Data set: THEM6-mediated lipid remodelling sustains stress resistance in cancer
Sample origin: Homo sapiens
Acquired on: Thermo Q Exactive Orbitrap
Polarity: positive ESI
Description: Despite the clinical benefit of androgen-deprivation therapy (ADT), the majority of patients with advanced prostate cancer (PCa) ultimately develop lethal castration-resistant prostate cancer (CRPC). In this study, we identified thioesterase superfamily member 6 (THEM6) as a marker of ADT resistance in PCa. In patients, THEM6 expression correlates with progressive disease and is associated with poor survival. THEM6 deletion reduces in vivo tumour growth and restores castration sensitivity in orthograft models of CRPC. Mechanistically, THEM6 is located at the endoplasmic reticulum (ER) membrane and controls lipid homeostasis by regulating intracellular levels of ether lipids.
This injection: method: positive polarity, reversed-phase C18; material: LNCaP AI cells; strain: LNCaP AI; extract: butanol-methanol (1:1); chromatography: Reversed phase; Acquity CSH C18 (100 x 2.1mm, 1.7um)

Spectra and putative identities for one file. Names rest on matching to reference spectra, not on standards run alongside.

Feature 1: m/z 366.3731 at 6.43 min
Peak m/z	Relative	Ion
56.994	6
69.070	9	C5H9+
71.086	6	C5H11+
81.021	7
83.086	15	C6H11+
95.086	26	C7H11+
97.101	31	C7H13+
111.117	14	C8H15+
137.132	6	C10H17+
149.133	9	C11H17+
259.776	7
331.335	36	C24H43+ (loss of H2O + NH3)
349.347	39	C24H45O+ (loss of NH3)
366.373	100	precursor
Interpretation: The ion is C24H48NO+. Estimated probability 1.00.

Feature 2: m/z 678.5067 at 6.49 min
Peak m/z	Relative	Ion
184.074	100	C5H15NO4P+
185.077	5
186.078	5
678.503	4	precursor
Interpretation: Lipid: PC 28:0 (C36H72NO8P, [M+H]+).

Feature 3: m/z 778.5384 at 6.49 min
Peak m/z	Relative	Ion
184.074	100	C5H15NO4P+
280.996	2
402.991	2
715.789	2
Interpretation: PC 36:6, C44H76NO8P, [M+H]+; phosphatidylcholine by its class-specific fragments.

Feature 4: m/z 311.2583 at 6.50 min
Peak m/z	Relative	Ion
57.070	5	C4H9+
67.055	7	C5H7+
69.070	8	C5H9+
71.086	4	C5H11+
79.054	3	C6H7+
81.070	15	C6H9+
83.086	16	C6H11+
95.086	6	C7H11+
97.102	7	C7H13+
107.086	6	C8H11+
111.081	5	C7H11O+
111.117	8	C8H15+
121.101	14	C9H13+ (loss of C10H22O3)
123.117	5	C9H15+ (loss of C10H20O3)
125.096	4	C8H13O+ (loss of C11H22O2)
135.117	19	C10H15+ (loss of C9H20O3)
223.059	4
311.258	100	precursor
Interpretation: The ion is C19H35O3+. Class: Glycerolipids. Possibly formed in the source. Estimated probability 1.00.

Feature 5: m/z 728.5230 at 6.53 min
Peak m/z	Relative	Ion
184.074	100	C5H15NO4P+
Interpretation: C40H75NO8P+; most likely C40H74NO8P as [M+H]+. No structure assigned. Class: Glycerophospholipids. Estimated probability 0.91.

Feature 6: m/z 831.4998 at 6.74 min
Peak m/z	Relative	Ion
74.017	4
202.903	4
212.125	4
283.019	100	C6H13NaO9P+
549.486	15	C33H66NaO4+
571.467	5
586.593	4
733.281	4
831.500	7	precursor
Interpretation: C41H77NaO13P+; most likely C41H77O13P as [M+Na]+. No structure assigned. Class: Glycerophospholipids. Estimated probability 0.98.

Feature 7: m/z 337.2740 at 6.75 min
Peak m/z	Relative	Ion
57.034	5	C3H5O+
67.054	14	C5H7+
69.070	6	C5H9+
81.070	28	C6H9+
83.086	16	C6H11+
93.070	5	C7H9+
95.085	28	C7H11+
97.065	4	C6H9O+
97.102	5	C7H13+
105.069	4	C8H9+
109.101	14	C8H13+
119.086	4	C9H11+
121.101	5	C9H13+
137.132	4	C10H17+
173.130	4
292.263	4
320.310	4
337.274	100	precursor
Interpretation: The ion is C21H37O3+. Estimated probability 0.99.

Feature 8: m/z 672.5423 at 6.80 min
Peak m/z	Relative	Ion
59.050	5	C3H7O+
85.882	4
236.238	71	C16H30N+
252.270	5	C17H34N+
256.129	4
264.269	100	C18H34N+
364.682	5
474.463	7
492.478	30	C32H62NO2+ (loss of C6H12O6)
528.713	5
601.951	5
619.759	5
654.530	9	C38H72NO7+ (loss of H2O)
Interpretation: Fragments are those of a hexosylceramide. Mass fits HexCer 32:1;O2, C38H73NO8, as [M+H]+.

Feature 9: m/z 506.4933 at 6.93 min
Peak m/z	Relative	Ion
88.112	29	C5H14N+
247.776	6
280.264	31	C18H34NO+
407.712	6
488.482	100	C33H62NO+ (loss of H2O)
506.493	61	precursor
Interpretation: Precursor ion composition C33H64NO2+; no structure assigned.

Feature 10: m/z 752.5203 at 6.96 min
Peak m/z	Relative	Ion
69.059	7
86.096	10	C5H12N+
107.996	8
146.103	7
146.982	60	C2H5NaO4P+
184.073	100
251.111	7
391.707	8
563.077	7
569.456	64
693.448	15	C37H67NaO8P+ (loss of C3H9N)
737.139	10
752.521	14	precursor
Interpretation: The ion is C40H76NNaO8P+. Class: Glycerophospholipids. Estimated probability 0.98.

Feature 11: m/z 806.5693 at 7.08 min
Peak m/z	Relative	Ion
184.073	100	C5H15NO4P+
Interpretation: phosphatidylcholine; PC 38:6; C46H80NO8P; [M+H]+. Sum composition; the individual chains are not resolved.

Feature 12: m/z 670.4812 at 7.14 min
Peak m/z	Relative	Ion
59.050	8	C3H7O+
79.055	5
95.086	7	C7H11+
107.086	8	C8H11+
119.086	8	C9H11+
121.102	12	C9H13+
141.113	6
149.133	7	C11H17+
205.195	8	C15H25+
271.242	8	C20H31+
303.200	7
308.199	40	C14H31NO4P+
363.289	100	C23H39O3+
376.848	9
485.028	7
Interpretation: The ion is C37H69NO7P+. Class: Glycerophospholipids. Estimated probability 0.99.

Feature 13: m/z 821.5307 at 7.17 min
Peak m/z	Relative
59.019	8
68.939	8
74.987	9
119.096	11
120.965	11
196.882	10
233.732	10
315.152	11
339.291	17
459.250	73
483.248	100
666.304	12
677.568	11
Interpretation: Unknown.

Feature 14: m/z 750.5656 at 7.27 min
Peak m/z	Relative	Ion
59.050	3
126.866	2
184.074	100	C5H15NO4P+
309.867	3
473.937	3
712.319	3
747.419	3
Interpretation: The ion is C40H81NO9P+. Class: Glycerophospholipids. Estimated probability 0.95.

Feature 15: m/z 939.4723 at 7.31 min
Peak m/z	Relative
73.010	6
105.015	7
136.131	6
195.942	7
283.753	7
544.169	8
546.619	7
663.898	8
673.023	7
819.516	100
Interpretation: No confident match or formula.

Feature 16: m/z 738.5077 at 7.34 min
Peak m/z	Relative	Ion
59.050	8	C3H7O+
64.886	5
67.883	6
77.064	6
91.055	11	C7H7+
107.085	6	C8H11+
181.077	6
184.074	15	C5H15NO4P+
313.274	53	C19H37O3+
597.488	100	C39H65O4+ (loss of C2H8NO4P)
Interpretation: The ion is C41H73NO8P+. Class: Glycerophospholipids. Estimated probability 1.00.

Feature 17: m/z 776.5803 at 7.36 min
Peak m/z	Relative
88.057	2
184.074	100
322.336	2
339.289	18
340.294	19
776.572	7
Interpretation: No confident match or formula.

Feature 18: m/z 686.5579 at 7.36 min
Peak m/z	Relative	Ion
62.072	5
159.191	6
184.074	21	C9H12O4+•
250.253	100	C17H32N+
264.268	5	C18H34N+
288.188	6
312.081	6
433.175	6
454.138	6
506.494	11	C33H64NO2+ (loss of C6H12O6)
668.542	7
Interpretation: C39H76NO8+; most likely C39H75NO8 as [M+H]+. No structure assigned. Class: Sphingolipids. Estimated probability 0.97.

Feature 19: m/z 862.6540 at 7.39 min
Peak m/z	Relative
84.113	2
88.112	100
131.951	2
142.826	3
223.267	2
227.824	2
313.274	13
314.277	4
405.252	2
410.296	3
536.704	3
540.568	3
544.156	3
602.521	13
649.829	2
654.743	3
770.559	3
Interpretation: No confident match or formula.

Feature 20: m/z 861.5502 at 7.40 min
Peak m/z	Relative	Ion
71.086	8	C5H11+
81.070	9	C6H9+
84.950	6
95.086	8	C7H11+
96.918	8
247.272	8
295.167	9	C13H28O5P+
313.275	99	C19H37O3+
520.090	8
523.635	8
601.520	100	C39H69O4+
Interpretation: C45H82O13P+; most likely C45H81O13P as [M+H]+. No structure assigned. Class: Glycerophospholipids. Estimated probability 0.98.

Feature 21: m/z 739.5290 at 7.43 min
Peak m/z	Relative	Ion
54.009	4
56.907	5
83.086	5	C6H11+
135.117	6	C10H15+
155.010	40	C3H8O5P+
184.073	11	C9H12O4+•
211.037	22	C6H12O6P+
212.257	5
265.253	7	C18H33O+
310.191	7
598.490	10
739.528	100	precursor
Interpretation: The ion is C42H76O8P+. Another ion of the same compound would help confirm this. Estimated probability 0.95.

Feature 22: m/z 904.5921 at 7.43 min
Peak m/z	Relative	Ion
84.895	4
95.085	4	C7H11+
98.985	5	H4O4P+
133.863	5
339.290	41	C21H39O3+
594.708	6
627.537	100	C41H71O4+
697.357	5
Interpretation: phosphatidylinositol; PI 38:4; C47H83O13P; [M+NH4]+.

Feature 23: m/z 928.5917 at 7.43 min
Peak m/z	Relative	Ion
75.877	9
83.067	9
111.878	7
208.154	8
583.861	11
591.913	9
651.537	100	C43H71O4+
Interpretation: Lipid: PI 40:6 (C49H83O13P, [M+NH4]+).

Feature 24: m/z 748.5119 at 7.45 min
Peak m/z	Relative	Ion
76.022	15
135.961	13
144.113	13
162.986	13
175.134	14	C9H19O3+
184.074	95
494.744	15
543.123	18
563.501	100
Interpretation: phosphatidylserine; PS 33:1; C39H74NO10P; [M+H]+. Only the total of carbons and double bonds is known.

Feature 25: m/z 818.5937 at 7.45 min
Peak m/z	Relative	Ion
59.050	16	C3H7O+
90.123	13
184.073	26	C5H15NO4P+
227.918	16
339.289	79	C21H39O3+
365.304	100	C23H41O3+
654.994	16
Interpretation: The ion is C44H85NO10P+. Class: Glycerophospholipids. Estimated probability 0.99.

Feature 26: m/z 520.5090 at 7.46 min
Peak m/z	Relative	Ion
57.070	2
67.054	6	C5H7+
69.070	6	C5H9+
79.054	3
81.070	2
83.086	6	C6H11+
95.086	5	C7H11+
97.101	8	C7H13+
109.101	2
121.101	6	C9H13+
135.117	7	C10H15+
264.268	9	C18H34N+
280.264	35	C18H34NO+
502.499	100	C34H64NO+ (loss of H2O)
520.510	62	precursor
Interpretation: The ion is C34H66NO2+. Estimated probability 0.97.

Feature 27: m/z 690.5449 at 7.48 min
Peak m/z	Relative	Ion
184.074	100	C5H15NO4P+
690.543	2	precursor
Interpretation: The ion is C38H77NO7P+. Class: Glycerophospholipids. Estimated probability 0.99.

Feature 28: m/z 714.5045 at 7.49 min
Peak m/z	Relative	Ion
61.003	3
95.086	5	C7H11+
123.117	5	C9H15+
158.935	3
168.979	3
184.074	50	C5H15NO4P+
264.830	3
269.951	3
294.087	3
311.258	14	C19H35O3+
541.708	4
573.489	100	C37H65O4+ (loss of C2H8NO4P)
Interpretation: The ion is C39H73NO8P+. Class: Glycerophospholipids. Estimated probability 1.00.

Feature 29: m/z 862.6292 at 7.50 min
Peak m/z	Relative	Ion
205.056	5
224.119	4
252.270	6	C17H34N+
264.269	100	C18H34N+
282.278	6
300.268	4
502.497	5	C34H64NO+
520.509	46	C34H66NO2+
Interpretation: Tentative: Hex2Cer 18:1;O2/16:0 (C46H87NO13, [M+H]+). (dihexosylceramide)
